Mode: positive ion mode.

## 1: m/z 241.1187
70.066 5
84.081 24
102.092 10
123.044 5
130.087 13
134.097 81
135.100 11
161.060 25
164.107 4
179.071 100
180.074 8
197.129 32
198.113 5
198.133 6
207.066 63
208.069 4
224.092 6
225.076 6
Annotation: Best ion formula, uncertain: C11H17N2O4+. tR 1.7 min.
Peak formulas, by exact mass: 70.066 C4H8N+ | 84.081 C5H10N+ | 102.092 C5H12NO+ | 123.044 C7H7O2+ | 130.087 C6H12NO2+ | 134.097 C9H12N+ | 161.060 C10H9O2+ | 164.107 C10H14NO+ | 179.071 C10H11O3+ | 197.129 C10H17N2O2+ | 198.113 C10H16NO3+ | 224.092 C11H14NO4+

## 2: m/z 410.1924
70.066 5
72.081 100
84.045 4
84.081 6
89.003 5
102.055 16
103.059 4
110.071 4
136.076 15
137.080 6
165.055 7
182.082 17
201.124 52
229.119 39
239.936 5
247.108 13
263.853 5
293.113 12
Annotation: Likely formula C19H27N3O7 ([M+H]+, ion C19H28N3O7+). Class: Polypeptides. tR 1.6 min.
Ranked candidates for C19H27N3O7 [M+H]+: Val-Glu-Tyr, CC(C)C(N)C(=O)NC(CCC(=O)O)C(=O)NC(Cc1ccc(O)cc1)C(=O)O (44%) | Glu-Val-Tyr, CC(C)C(NC(=O)C(N)CCC(=O)O)C(=O)NC(Cc1ccc(O)cc1)C(=O)O (5%) | something else (51%)
Peak formulas, by exact mass: 70.066 C4H8N+ | 72.081 C4H10N+ | 84.045 C4H6NO+ | 84.081 C5H10N+ | 102.055 C4H8NO2+ | 110.071 C5H8N3+ | 136.076 C8H10NO+ | 165.055 C9H9O3+ | 182.082 C9H12NO3+ | 201.124 C9H17N2O3+ | 229.119 C10H17N2O4+ | 247.108 C13H15N2O3+ | 293.113 C14H17N2O5+

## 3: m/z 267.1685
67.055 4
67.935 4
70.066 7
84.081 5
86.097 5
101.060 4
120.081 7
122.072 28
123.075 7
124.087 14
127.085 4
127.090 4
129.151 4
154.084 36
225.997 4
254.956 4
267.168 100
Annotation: Likely formula C12H24N2O3 ([M+Na]+, ion C12H24N2NaO3+). Class: Carboxylic acids and derivatives. tR 1.8 min.
Ranked candidates for C12H24N2O3 [M+Na]+: Leucylleucine, CC(C)CC(N)C(=O)NC(CC(C)C)C(=O)O (23%) | H-Ile-Leu-OH, CCC(C)C(N)C(=O)NC(CC(C)C)C(=O)O (10%) | Isoleucylisoleucine, CCC(C)C(N)C(=O)NC(C(=O)O)C(C)CC (8%) | H-Leu-Ile-OH, CCC(C)C(NC(=O)C(N)CC(C)C)C(=O)O (4%) | something else (55%)
Peak formulas, by exact mass: 67.055 C5H7+ | 70.066 C4H8N+ | 84.081 C5H10N+ | 86.097 C5H12N+ | 101.060 C5H9O2+ | 120.081 C8H10N+ | 127.085 C4H12N2NaO+ | 154.084 C6H13NNaO2+ | 267.168 C12H24N2NaO3+ precursor

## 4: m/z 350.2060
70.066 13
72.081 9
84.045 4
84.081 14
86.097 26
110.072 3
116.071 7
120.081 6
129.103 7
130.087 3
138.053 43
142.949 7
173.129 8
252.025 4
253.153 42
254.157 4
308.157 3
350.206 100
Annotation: Likely formula C16H29N3O4 ([M+Na]+, ion C16H29N3NaO4+). Class: Carboxylic acids and derivatives. tR 2.0 min.
Ranked candidates for C16H29N3O4 [M+Na]+: Ile-Val-Pro, CCC(C)C(N)C(=O)NC(C(=O)N1CCCC1C(=O)O)C(C)C (4%) | Leu-Val-Pro, CC(C)CC(N)C(=O)NC(C(=O)N1CCCC1C(=O)O)C(C)C (3%) | Val-Ile-Pro, CCC(C)C(NC(=O)C(N)C(C)C)C(=O)N1CCCC1C(=O)O (3%) | something else (90%)
Peak formulas, by exact mass: 70.066 C4H8N+ | 72.081 C4H10N+ | 84.045 C4H6NO+ | 84.081 C5H10N+ | 86.097 C5H12N+ | 110.072 C5H8N3+ | 116.071 C5H10NO2+ | 120.081 C8H10N+ | 129.103 C6H13N2O+ | 130.087 C6H12NO2+ | 138.053 C5H9NNaO2+ | 173.129 C8H17N2O2+ | 253.153 C11H22N2NaO3+ | 350.206 C16H29N3NaO4+ precursor

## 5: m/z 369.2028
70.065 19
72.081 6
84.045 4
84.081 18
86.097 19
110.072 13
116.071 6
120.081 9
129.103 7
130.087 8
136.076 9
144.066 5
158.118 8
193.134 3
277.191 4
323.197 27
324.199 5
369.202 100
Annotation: Best ion formula, uncertain: C18H29N2O6+. tR 2.1 min.
Peak formulas, by exact mass: 70.065 C4H8N+ | 72.081 C4H10N+ | 84.045 C4H6NO+ | 84.081 C5H10N+ | 86.097 C5H12N+ | 116.071 C5H10NO2+ | 120.081 C8H10N+ | 129.103 C6H13N2O+ | 130.087 C6H12NO2+ | 136.076 C8H10NO+ | 144.066 C6H10NO3+ | 158.118 C8H16NO2+ | 193.134 C11H17N2O+ | 277.191 C16H25N2O2+ | 323.197 C17H27N2O4+ | 369.202 C18H29N2O6+ precursor

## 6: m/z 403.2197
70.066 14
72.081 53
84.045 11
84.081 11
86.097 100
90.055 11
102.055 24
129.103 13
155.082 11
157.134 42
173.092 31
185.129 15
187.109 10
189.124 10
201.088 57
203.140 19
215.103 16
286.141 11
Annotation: Likely formula C17H30N4O7 ([M+H]+, ion C17H31N4O7+). tR 0.9 min.
Peak formulas, by exact mass: 70.066 C4H8N+ | 72.081 C4H10N+ | 84.045 C4H6NO+ | 84.081 C5H10N+ | 86.097 C5H12N+ | 90.055 C3H8NO2+ | 102.055 C4H8NO2+ | 129.103 C6H13N2O+ | 155.082 C7H11N2O2+ | 157.134 C8H17N2O+ | 173.092 C7H13N2O3+ | 185.129 C9H17N2O2+ | 187.109 C8H15N2O3+ | 189.124 C8H17N2O3+ | 201.088 C8H13N2O4+ | 203.140 C9H19N2O3+ | 215.103 C9H15N2O4+ | 286.141 C12H20N3O5+

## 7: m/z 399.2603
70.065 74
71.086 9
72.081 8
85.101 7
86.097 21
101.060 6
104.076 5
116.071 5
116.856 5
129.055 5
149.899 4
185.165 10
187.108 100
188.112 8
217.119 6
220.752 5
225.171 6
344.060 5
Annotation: Likely formula C19H34N4O5 ([M+H]+, ion C19H35N4O5+). Class: Polypeptides. tR 1.7 min.
Ranked candidates for C19H34N4O5 [M+H]+: CC(C)CC(N)C(=O)NC(C(=O)N1CCCC1C(=O)NC(C)C(=O)O)C(C)C (in silico) (6%) | CCC(C)C(N)C(=O)NC(C(=O)N1CCCC1C(=O)NC(C)C(=O)O)C(C)C (in silico) (4%) | CCC(C)C(NC(=O)C(N)C(C)C)C(=O)N1CCCC1C(=O)NC(C)C(=O)O (in silico) (4%) | something else (86%)
Peak formulas, by exact mass: 70.065 C4H8N+ | 71.086 C5H11+ | 72.081 C4H10N+ | 85.101 C6H13+ | 86.097 C5H12N+ | 101.060 C5H9O2+ | 116.071 C5H10NO2+ | 129.055 C6H9O3+ | 185.165 C10H21N2O+ | 187.108 C8H15N2O3+ | 217.119 C9H17N2O4+ | 225.171 C11H21N4O+

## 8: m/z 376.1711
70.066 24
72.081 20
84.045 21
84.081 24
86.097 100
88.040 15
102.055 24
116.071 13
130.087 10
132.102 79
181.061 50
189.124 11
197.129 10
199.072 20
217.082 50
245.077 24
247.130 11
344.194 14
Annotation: Likely formula C15H25N3O8 ([M+H]+, ion C15H26N3O8+). Class: Polypeptides. tR 1.1 min.
Ranked candidates for C15H25N3O8 [M+H]+: Glu-Asp-Ile, CCC(C)C(NC(=O)C(CC(=O)O)NC(=O)C(N)CCC(=O)O)C(=O)O (6%) | Glu-Asp-Leu, CC(C)CC(NC(=O)C(CC(=O)O)NC(=O)C(N)CCC(=O)O)C(=O)O (4%) | something else (90%)
Peak formulas, by exact mass: 70.066 C4H8N+ | 72.081 C4H10N+ | 84.045 C4H6NO+ | 84.081 C5H10N+ | 86.097 C5H12N+ | 88.040 C3H6NO2+ | 102.055 C4H8NO2+ | 116.071 C5H10NO2+ | 130.087 C6H12NO2+ | 132.102 C6H14NO2+ | 181.061 C8H9N2O3+ | 189.124 C8H17N2O3+ | 197.129 C10H17N2O2+ | 199.072 C8H11N2O4+ | 217.082 C8H13N2O5+ | 245.077 C9H13N2O6+ | 247.130 C10H19N2O5+

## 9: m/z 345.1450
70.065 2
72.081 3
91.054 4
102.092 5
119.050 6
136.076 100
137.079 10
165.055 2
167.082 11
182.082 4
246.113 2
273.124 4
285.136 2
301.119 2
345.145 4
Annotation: Putatively Tyr-Tyr (C18H20N2O5, [M+H]+): C(Cc1ccc(O)cc1)(NC(=O)C(N)Cc1ccc(O)cc1)C(=O)O. (Organic acids and derivatives > Carboxylic acids and derivatives). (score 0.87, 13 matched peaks). tR 1.1 min.
Peak formulas, by exact mass: 91.054 C7H7+ benzyl/tropylium | 102.092 C5H12NO+ | 119.050 C8H7O+ | 136.076 C8H10NO+ tyrosine immonium | 165.055 C9H9O3+ from *C(Cc1ccc(O)cc1)C(=O)O | 182.082 C9H12NO3+ from *NC(Cc1ccc(O)cc1)C(=O)O | 345.145 C18H21N2O5+ precursor

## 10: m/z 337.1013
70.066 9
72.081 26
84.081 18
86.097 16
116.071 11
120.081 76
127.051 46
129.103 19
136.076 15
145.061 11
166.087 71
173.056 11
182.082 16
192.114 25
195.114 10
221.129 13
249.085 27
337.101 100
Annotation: Likely formula C13H18N2O7 ([M+Na]+, ion C13H18N2NaO7+). Another ion of the same compound would help confirm this. tR 1.2 min.
Peak formulas, by exact mass: 70.066 C4H8N+ | 72.081 C4H10N+ | 84.081 C5H10N+ | 86.097 C5H12N+ | 116.071 C5H10NO2+ | 120.081 C8H10N+ | 127.051 C5H7N2O2+ | 129.103 C6H13N2O+ | 136.076 C8H10NO+ | 145.061 C5H9N2O3+ | 166.087 C9H12NO2+ | 173.056 C6H9N2O4+ | 182.082 C9H12NO3+ | 195.114 C10H15N2O2+ | 249.085 C10H14N2NaO4+ | 337.101 C13H18N2NaO7+ precursor

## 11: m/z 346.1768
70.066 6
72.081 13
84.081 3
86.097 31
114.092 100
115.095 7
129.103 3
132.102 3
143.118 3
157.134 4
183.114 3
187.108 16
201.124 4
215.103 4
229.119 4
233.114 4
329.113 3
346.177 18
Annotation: Composition C18H24N3O4+; not identified further. tR 2.2 min.
Peak formulas, by exact mass: 70.066 C4H8N+ | 72.081 C4H10N+ | 86.097 C5H12N+ | 114.092 C6H12NO+ | 187.108 C8H15N2O3+ | 201.124 C9H17N2O3+ | 346.177 C18H24N3O4+ precursor

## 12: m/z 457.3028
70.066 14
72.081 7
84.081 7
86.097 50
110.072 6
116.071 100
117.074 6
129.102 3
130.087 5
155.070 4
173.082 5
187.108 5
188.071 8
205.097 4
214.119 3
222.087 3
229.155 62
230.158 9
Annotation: Composition C22H41N4O6+; not identified further. Class: Carboxylic acids and derivatives. tR 1.1 min.
Peak formulas, by exact mass: 70.066 C4H8N+ | 72.081 C4H10N+ | 84.081 C5H10N+ | 86.097 C5H12N+ | 110.072 C5H8N3+ | 116.071 C5H10NO2+ | 130.087 C6H12NO2+ | 187.108 C8H15N2O3+ | 188.071 C11H10NO2+ | 205.097 C11H13N2O2+ | 229.155 C11H21N2O3+

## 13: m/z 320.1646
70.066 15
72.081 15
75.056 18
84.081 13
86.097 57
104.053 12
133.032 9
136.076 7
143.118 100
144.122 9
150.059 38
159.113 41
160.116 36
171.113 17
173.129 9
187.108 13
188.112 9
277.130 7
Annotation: Likely formula C13H25N3O4S ([M+H]+, ion C13H26N3O4S+). tR 2.1 min.
Ranked candidates for C13H25N3O4S [M+H]+: Gly-Ile-Met, CCC(C)C(NC(=O)CN)C(=O)NC(CCSC)C(=O)O (18%) | something else (82%)
Peak formulas, by exact mass: 70.066 C4H8N+ | 72.081 C4H10N+ | 75.056 C2H7N2O+ | 84.081 C5H10N+ | 86.097 C5H12N+ | 104.053 C4H10NS+ | 133.032 C5H9O2S+ | 136.076 C8H10NO+ | 143.118 C7H15N2O+ | 150.059 C5H12NO2S+ | 159.113 C7H15N2O2+ | 160.116 C8H18NS+ | 171.113 C8H15N2O2+ | 173.129 C8H17N2O2+ | 187.108 C8H15N2O3+

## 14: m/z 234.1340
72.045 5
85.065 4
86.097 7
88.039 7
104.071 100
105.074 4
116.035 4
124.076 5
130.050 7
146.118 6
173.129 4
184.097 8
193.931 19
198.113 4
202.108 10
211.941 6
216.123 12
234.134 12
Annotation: Composition C10H20NO5+; not identified further. Class: Carboxylic acids and derivatives. tR 1.8 min.
Peak formulas, by exact mass: 72.045 C3H6NO+ | 85.065 C5H9O+ | 86.097 C5H12N+ | 88.039 C3H6NO2+ | 104.071 C4H10NO2+ | 116.035 C4H6NO3+ | 124.076 C7H10NO+ | 130.050 C5H8NO3+ | 146.118 C7H16NO2+ | 184.097 C9H14NO3+ | 198.113 C10H16NO3+ | 202.108 C9H16NO4+ | 216.123 C10H18NO4+ | 234.134 C10H20NO5+ precursor

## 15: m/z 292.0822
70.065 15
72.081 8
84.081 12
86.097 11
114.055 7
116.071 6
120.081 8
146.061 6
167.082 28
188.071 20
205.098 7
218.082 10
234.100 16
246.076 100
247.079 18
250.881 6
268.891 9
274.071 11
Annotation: Composition C14H14NO6+; not identified further. tR 1.9 min.
Peak formulas, by exact mass: 70.065 C4H8N+ | 114.055 C5H8NO2+ | 120.081 C8H10N+ | 146.061 C9H8NO+ | 188.071 C11H10NO2+ | 218.082 C12H12NO3+ | 246.076 C13H12NO4+ | 274.071 C14H12NO5+

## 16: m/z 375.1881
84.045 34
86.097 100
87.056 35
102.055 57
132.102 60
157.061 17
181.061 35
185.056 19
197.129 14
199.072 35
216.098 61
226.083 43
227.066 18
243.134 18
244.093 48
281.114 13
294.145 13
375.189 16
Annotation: Likely formula C15H26N4O7 ([M+H]+, ion C15H27N4O7+). tR 1.0 min.
Ranked candidates for C15H26N4O7 [M+H]+: Asn-Glu-Ile, CCC(C)C(NC(=O)C(CCC(=O)O)NC(=O)C(N)CC(N)=O)C(=O)O (9%) | Asn-Glu-Leu, CC(C)CC(NC(=O)C(CCC(=O)O)NC(=O)C(N)CC(N)=O)C(=O)O (6%) | something else (85%)
Peak formulas, by exact mass: 84.045 C4H6NO+ | 86.097 C5H12N+ | 87.056 C3H7N2O+ | 102.055 C4H8NO2+ | 132.102 C6H14NO2+ | 157.061 C6H9N2O3+ | 181.061 C8H9N2O3+ | 185.056 C7H9N2O4+ | 197.129 C10H17N2O2+ | 199.072 C8H11N2O4+ | 216.098 C8H14N3O4+ | 226.083 C9H12N3O4+ | 227.066 C9H11N2O5+ | 243.134 C11H19N2O4+ | 244.093 C9H14N3O5+ | 281.114 C13H17N2O5+ | 294.145 C14H20N3O4+ | 375.189 C15H27N4O7+ precursor

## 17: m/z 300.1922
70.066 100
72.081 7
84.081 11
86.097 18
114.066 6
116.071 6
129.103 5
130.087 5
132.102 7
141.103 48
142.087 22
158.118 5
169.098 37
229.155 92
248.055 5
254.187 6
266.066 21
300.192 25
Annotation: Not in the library, but it fragments like diprotin A (CCC(C)C(N)C(=O)N1CCCC1C(=O)NC(C(=O)O)C(C)CC) offset by -42.0470 = -C3H6. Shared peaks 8, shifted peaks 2. That gives C14H25N3O4 ([M+H]+). Treat the relationship as a lead only. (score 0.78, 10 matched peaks). tR 1.1 min.
Peak formulas, by exact mass: 70.066 C4H8N+ | 72.081 C4H10N+ | 84.081 C5H10N+ | 86.097 C5H12N+ | 116.071 C5H10NO2+ | 129.103 C6H13N2O+ | 132.102 C6H14NO2+ | 141.103 C7H13N2O+ | 169.098 C8H13N2O2+ | 229.155 C11H21N2O3+ | 300.192 C14H26N3O4+ precursor

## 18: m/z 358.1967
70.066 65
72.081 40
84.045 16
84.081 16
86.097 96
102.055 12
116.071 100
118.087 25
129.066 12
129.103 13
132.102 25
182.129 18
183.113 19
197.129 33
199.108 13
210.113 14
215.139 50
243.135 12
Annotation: Likely formula C16H27N3O6 ([M+H]+, ion C16H28N3O6+). Class: Carboxylic acids and derivatives. tR 2.0 min.
Ranked candidates for C16H27N3O6 [M+H]+: Glu-Ile-Pro, CCC(C)C(NC(=O)C(N)CCC(=O)O)C(=O)N1CCCC1C(=O)O (23%) | Glu-Leu-Pro, CC(C)CC(NC(=O)C(N)CCC(=O)O)C(=O)N1CCCC1C(=O)O (11%) | something else (66%)
Peak formulas, by exact mass: 70.066 C4H8N+ | 72.081 C4H10N+ | 84.045 C4H6NO+ | 84.081 C5H10N+ | 86.097 C5H12N+ | 102.055 C4H8NO2+ | 116.071 C5H10NO2+ | 118.087 C5H12NO2+ | 129.066 C5H9N2O2+ | 129.103 C6H13N2O+ | 132.102 C6H14NO2+ | 182.129 C9H16N3O+ | 183.113 C9H15N2O2+ | 197.129 C10H17N2O2+ | 199.108 C9H15N2O3+ | 210.113 C11H16NO3+ | 215.139 C10H19N2O3+ | 243.135 C11H19N2O4+

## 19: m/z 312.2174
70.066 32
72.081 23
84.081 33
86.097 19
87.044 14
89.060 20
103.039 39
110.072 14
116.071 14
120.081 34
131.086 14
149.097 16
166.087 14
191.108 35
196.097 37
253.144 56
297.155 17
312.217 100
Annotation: Likely formula C17H30NO4 ([M]+, ion C17H30NO4+). tR 2.0 min.
Peak formulas, by exact mass: 70.066 C4H8N+ | 72.081 C4H10N+ | 84.081 C5H10N+ | 86.097 C5H12N+ | 87.044 C4H7O2+ | 103.039 C4H7O3+ | 116.071 C5H10NO2+ | 120.081 C8H10N+ | 131.086 C10H11+ | 149.097 C10H13O+ | 166.087 C9H12NO2+ | 196.097 C10H14NO3+ | 253.144 C14H21O4+ | 312.217 C17H30NO4+ precursor

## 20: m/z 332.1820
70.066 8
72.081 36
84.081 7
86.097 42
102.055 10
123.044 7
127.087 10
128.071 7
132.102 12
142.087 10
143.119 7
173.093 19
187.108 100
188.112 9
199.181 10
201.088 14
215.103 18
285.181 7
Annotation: Likely formula C14H25N3O6 ([M+H]+, ion C14H26N3O6+). tR 1.0 min.
Ranked candidates for C14H25N3O6 [M+H]+: Asp-Val-Val, CC(C)C(NC(=O)C(NC(=O)C(N)CC(=O)O)C(C)C)C(=O)O (14%) | something else (86%)
Peak formulas, by exact mass: 70.066 C4H8N+ | 72.081 C4H10N+ | 84.081 C5H10N+ | 86.097 C5H12N+ | 102.055 C4H8NO2+ | 123.044 C7H7O2+ | 127.087 C6H11N2O+ | 128.071 C6H10NO2+ | 132.102 C6H14NO2+ | 142.087 C7H12NO2+ | 143.119 C7H15N2O+ | 173.093 C7H13N2O3+ | 187.108 C8H15N2O3+ | 199.181 C11H23N2O+ | 201.088 C8H13N2O4+ | 215.103 C9H15N2O4+

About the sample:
Organism: Homo sapiens
Instrument: Q Exactive
Method: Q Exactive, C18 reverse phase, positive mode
Material form: aqueous
Extract: methanol-water (1:1)
Material: feces
Treatment: omnivore diet
Data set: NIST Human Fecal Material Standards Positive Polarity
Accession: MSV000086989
